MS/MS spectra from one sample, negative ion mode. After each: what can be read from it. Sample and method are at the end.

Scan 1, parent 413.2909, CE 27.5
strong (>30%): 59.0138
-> C23H41O6-; most likely C23H42O6 as [M-H]-. No structure assigned.

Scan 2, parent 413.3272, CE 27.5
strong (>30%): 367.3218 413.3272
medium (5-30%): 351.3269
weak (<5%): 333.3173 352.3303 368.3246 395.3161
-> Composition C24H45O5-; not identified further.

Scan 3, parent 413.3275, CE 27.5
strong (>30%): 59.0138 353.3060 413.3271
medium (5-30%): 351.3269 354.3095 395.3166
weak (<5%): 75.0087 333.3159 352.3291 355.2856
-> Composition C24H45O5-; not identified further.

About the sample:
Organism listed for the study: Laurus nobilis
Mass spectrometer: Q Exactive
Data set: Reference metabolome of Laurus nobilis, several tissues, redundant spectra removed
